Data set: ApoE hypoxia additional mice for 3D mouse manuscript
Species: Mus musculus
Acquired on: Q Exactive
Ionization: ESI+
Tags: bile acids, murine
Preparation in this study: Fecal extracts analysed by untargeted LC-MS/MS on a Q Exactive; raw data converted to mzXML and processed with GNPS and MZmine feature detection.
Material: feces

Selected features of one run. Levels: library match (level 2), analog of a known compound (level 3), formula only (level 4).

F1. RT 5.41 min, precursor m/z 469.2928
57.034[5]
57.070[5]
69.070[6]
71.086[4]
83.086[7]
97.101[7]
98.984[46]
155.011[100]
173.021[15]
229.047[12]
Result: Lipid LPG O-16:1 (C22H45O8P, [M+H]+); chains and positions are not fixed.
Peak assignments: 57.034: C3H5O+ | 57.070: C4H9+ | 69.070: C5H9+ | 71.086: C5H11+ | 83.086: C6H11+ | 97.101: C7H13+ | 98.984: H4O4P+ | 155.011: C3H8O5P+ | 173.021: C3H10O6P+ | 229.047: C6H14O7P+

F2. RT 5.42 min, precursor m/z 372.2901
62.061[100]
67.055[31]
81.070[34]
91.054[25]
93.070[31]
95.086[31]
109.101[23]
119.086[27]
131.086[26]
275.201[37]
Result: N-acylethanolamine; NAE 22:6; C24H37NO2; [M+H]+.
Peak assignments: 62.061: C2H8NO+ | 67.055: C5H7+ | 81.070: C6H9+ | 91.054: C7H7+ | 93.070: C7H9+ | 95.086: C7H11+ | 109.101: C8H13+ | 119.086: C9H11+ | 131.086: C10H11+ | 275.201: C18H27O2+ (loss of C6H11N)

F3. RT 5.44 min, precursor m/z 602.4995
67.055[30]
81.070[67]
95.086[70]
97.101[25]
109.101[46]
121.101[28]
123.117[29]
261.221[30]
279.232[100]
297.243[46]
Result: Ion formula C34H68NO7+; adduct and structure open.
Peak assignments: 67.055: C5H7+ | 81.070: C6H9+ | 95.086: C7H11+ | 97.101: C7H13+ | 109.101: C8H13+ | 121.101: C9H13+ | 123.117: C9H15+ | 261.221: C18H29O+ | 279.232: C18H31O2+ | 297.243: C18H33O3+

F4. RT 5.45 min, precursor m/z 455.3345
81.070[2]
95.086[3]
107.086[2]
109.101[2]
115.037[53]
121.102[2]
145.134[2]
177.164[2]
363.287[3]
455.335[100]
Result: Ion C24H48NaO6+, likely [M+Na]+ of C24H48O6; structure open.
Peak assignments: 95.086: C7H11+ | 109.101: C8H13+ | 115.037: C3H8NaO3+ | 121.102: C9H13+ | 363.287: C21H40NaO3+ (loss of C3H8O3) | 455.335: C24H48NaO6+ (precursor)

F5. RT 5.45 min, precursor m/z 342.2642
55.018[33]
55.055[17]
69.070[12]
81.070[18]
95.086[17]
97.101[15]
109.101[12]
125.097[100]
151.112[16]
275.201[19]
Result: Ion formula C19H36NO4+; adduct and structure open.
Peak assignments: 55.018: C3H3O+ | 55.055: C4H7+ | 69.070: C5H9+ | 81.070: C6H9+ | 95.086: C7H11+ | 97.101: C7H13+ | 109.101: C8H13+ | 125.097: C8H13O+ | 151.112: C10H15O+ | 275.201: C18H27O2+ (loss of CH9NO2)

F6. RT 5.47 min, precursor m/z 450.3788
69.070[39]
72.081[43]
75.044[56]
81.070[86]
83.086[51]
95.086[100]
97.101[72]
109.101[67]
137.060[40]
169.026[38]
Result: Ion formula C24H52NO6+; adduct and structure open.
Peak assignments: 69.070: C5H9+ | 75.044: C3H7O2+ | 81.070: C6H9+ | 83.086: C6H11+ | 95.086: C7H11+ | 97.101: C7H13+ | 109.101: C8H13+ | 137.060: C8H9O2+

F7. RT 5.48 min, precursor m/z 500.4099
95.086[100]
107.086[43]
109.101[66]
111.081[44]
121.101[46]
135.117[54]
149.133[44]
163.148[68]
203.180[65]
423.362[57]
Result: Tentative composition C32H54NO3+.
Peak assignments: 95.086: C7H11+ | 107.086: C8H11+ | 109.101: C8H13+ | 111.081: C7H11O+ | 121.101: C9H13+ | 135.117: C10H15+ | 149.133: C11H17+ | 163.148: C12H19+ | 203.180: C15H23+ | 423.362: C30H47O+ (loss of C2H7NO2)

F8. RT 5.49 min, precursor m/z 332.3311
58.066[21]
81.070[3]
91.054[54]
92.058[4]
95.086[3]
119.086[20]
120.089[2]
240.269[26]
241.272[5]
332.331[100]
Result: [M]+ of C23H42N: Benzyl-dimethyl-tetradecylammonium, CCCCCCCCCCCCCC[N+](C)(C)Cc1ccccc1, or an isomer much like it. Likely class: Benzene and substituted derivatives.
Peak assignments: 58.066: C3H8N+ | 81.070: C6H9+ | 91.054: C7H7+ | 95.086: C7H11+ | 119.086: C9H11+ | 240.269: C16H34N+ (loss of C7H8) | 332.331: C23H42N+ (precursor)
Structure candidates for C23H42N [M]+, most likely first: Benzyl-dimethyl-tetradecylammonium, CCCCCCCCCCCCCC[N+](C)(C)Cc1ccccc1 (0.90) | something else (0.10)

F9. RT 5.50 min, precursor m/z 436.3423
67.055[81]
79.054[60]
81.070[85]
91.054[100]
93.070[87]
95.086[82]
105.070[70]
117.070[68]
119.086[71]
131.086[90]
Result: Ion formula C26H46NO4+; adduct and structure open.
Peak assignments: 67.055: C5H7+ | 79.054: C6H7+ | 81.070: C6H9+ | 91.054: C7H7+ | 93.070: C7H9+ | 95.086: C7H11+ | 105.070: C8H9+ | 117.070: C9H9+ | 119.086: C9H11+ | 131.086: C10H11+

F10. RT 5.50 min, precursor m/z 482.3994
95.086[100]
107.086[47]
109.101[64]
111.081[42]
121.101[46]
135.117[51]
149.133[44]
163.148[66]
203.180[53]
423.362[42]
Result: Tentative composition C32H52NO2+. Another ion of the same compound would help confirm this.
Peak assignments: 95.086: C7H11+ | 107.086: C8H11+ | 109.101: C8H13+ | 111.081: C7H11O+ | 121.101: C9H13+ | 135.117: C10H15+ | 149.133: C11H17+ | 163.148: C12H19+ | 203.180: C15H23+ | 423.362: C30H47O+ (loss of C2H5NO)

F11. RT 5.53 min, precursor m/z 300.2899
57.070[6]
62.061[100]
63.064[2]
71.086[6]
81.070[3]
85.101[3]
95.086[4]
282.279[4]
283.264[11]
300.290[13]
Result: [M+H]+ of Palmitoylethanolamide (C18H37NO2); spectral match. CCCCCCCCCCCCCCCC(=O)NCCO Lipid shorthand: NAE 16:0. Branching and double-bond position are not determined by this spectrum. Class: Organic acids and derivatives / Carboximidic acids and derivatives.
Peak assignments: 57.070: C4H9+ | 62.061: C2H8NO+ | 71.086: C5H11+ | 81.070: C6H9+ | 85.101: C6H13+ | 95.086: C7H11+ | 282.279: C18H36NO+ (loss of H2O) | 283.264: C18H35O2+ (loss of NH3) | 300.290: C18H38NO2+ (precursor)

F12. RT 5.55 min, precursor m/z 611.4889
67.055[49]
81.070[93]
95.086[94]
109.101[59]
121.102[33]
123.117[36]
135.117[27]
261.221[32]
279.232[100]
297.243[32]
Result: Tentative composition C36H67O7+.
Peak assignments: 67.055: C5H7+ | 81.070: C6H9+ | 95.086: C7H11+ | 109.101: C8H13+ | 121.102: C9H13+ | 123.117: C9H15+ | 135.117: C10H15+ | 261.221: C18H29O+ | 279.232: C18H31O2+ | 297.243: C18H33O3+
Structure candidates for C36H68O8 [M+H-H2O]+, most likely first: CCCCCC=CCC(O)C(O)CCCCCCCC(=O)OC(CCCCCCCC(=O)O)C(O)CCCCCCCCO (in silico) (0.07) | CCCCCC=CCC(O)C(O)CCCCCCCC(=O)OC(CCCCCCCC(=O)O)C(O)CC(O)CCCCCC (in silico) (0.06) | something else (0.87)

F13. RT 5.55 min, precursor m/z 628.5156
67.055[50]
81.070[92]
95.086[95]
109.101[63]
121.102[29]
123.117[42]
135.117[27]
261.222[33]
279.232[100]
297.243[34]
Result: Ion C36H70NO7+, likely [M+NH4]+ of C36H66O7; structure open.
Peak assignments: 67.055: C5H7+ | 81.070: C6H9+ | 95.086: C7H11+ | 109.101: C8H13+ | 121.102: C9H13+ | 123.117: C9H15+ | 135.117: C10H15+ | 261.222: C18H29O+ | 279.232: C18H31O2+ | 297.243: C18H33O3+

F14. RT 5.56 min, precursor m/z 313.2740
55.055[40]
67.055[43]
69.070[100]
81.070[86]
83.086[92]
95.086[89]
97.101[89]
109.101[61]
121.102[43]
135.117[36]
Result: Ion formula C19H37O3+; adduct and structure open. Likely class: Fatty Acyls.
Peak assignments: 55.055: C4H7+ | 67.055: C5H7+ | 69.070: C5H9+ | 81.070: C6H9+ | 83.086: C6H11+ | 95.086: C7H11+ | 97.101: C7H13+ | 109.101: C8H13+ | 121.102: C9H13+ | 135.117: C10H15+

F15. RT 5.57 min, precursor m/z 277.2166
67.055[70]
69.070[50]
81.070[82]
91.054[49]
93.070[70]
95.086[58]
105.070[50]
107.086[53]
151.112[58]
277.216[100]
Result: Ion formula C18H29O2+; adduct and structure open.
Peak assignments: 67.055: C5H7+ | 69.070: C5H9+ | 81.070: C6H9+ | 91.054: C7H7+ | 93.070: C7H9+ | 95.086: C7H11+ | 105.070: C8H9+ | 107.086: C8H11+ | 151.112: C10H15O+ | 277.216: C18H29O2+ (precursor)

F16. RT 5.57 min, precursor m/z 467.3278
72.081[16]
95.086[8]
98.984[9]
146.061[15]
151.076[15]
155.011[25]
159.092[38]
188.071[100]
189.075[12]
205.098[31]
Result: Tentative: FA 18:2 amide of tryptophan (C29H42N2O3, [M+H]+). The chain is known only by its carbons and double bonds.
Peak assignments: 95.086: C7H11+ | 146.061: C9H8NO+ | 159.092: C10H11N2+ | 188.071: C11H10NO2+ | 205.098: C11H13N2O2+

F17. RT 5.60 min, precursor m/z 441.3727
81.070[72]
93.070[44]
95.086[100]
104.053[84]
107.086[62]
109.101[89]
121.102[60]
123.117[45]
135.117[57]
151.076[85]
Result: The ion is best explained as C30H49O2+.
Peak assignments: 81.070: C6H9+ | 93.070: C7H9+ | 95.086: C7H11+ | 107.086: C8H11+ | 109.101: C8H13+ | 121.102: C9H13+ | 123.117: C9H15+ | 135.117: C10H15+ | 151.076: C9H11O2+

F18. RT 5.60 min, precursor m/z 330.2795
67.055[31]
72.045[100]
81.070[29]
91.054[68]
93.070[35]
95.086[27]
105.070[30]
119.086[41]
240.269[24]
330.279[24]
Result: Ion formula C22H36NO+; adduct and structure open.
Peak assignments: 67.055: C5H7+ | 72.045: C3H6NO+ | 81.070: C6H9+ | 91.054: C7H7+ | 93.070: C7H9+ | 95.086: C7H11+ | 105.070: C8H9+ | 119.086: C9H11+ | 330.279: C22H36NO+ (precursor)

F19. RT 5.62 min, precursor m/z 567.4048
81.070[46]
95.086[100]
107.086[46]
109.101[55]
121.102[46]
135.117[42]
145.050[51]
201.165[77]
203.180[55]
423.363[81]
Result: Ion formula C36H55O5+; adduct and structure open.
Peak assignments: 81.070: C6H9+ | 95.086: C7H11+ | 107.086: C8H11+ | 109.101: C8H13+ | 121.102: C9H13+ | 135.117: C10H15+ | 145.050: C6H9O4+ | 201.165: C15H21+ | 203.180: C15H23+ | 423.363: C30H47O+

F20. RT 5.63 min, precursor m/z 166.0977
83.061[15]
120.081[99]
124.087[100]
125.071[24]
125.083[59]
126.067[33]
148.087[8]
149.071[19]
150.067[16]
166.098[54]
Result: Ion formula C8H12N3O+; adduct and structure open.
Peak assignments: 83.061: C4H7N2+ (loss of C4H5NO) | 124.087: C6H10N3+ (loss of C2H2O) | 125.071: C6H9N2O+ (loss of C2H3N) | 126.067: C5H8N3O+ (loss of C3H4) | 148.087: C8H10N3+ (loss of H2O) | 149.071: C8H9N2O+ (loss of NH3) | 150.067: C7H8N3O+ (loss of CH4) | 166.098: C8H12N3O+ (precursor)
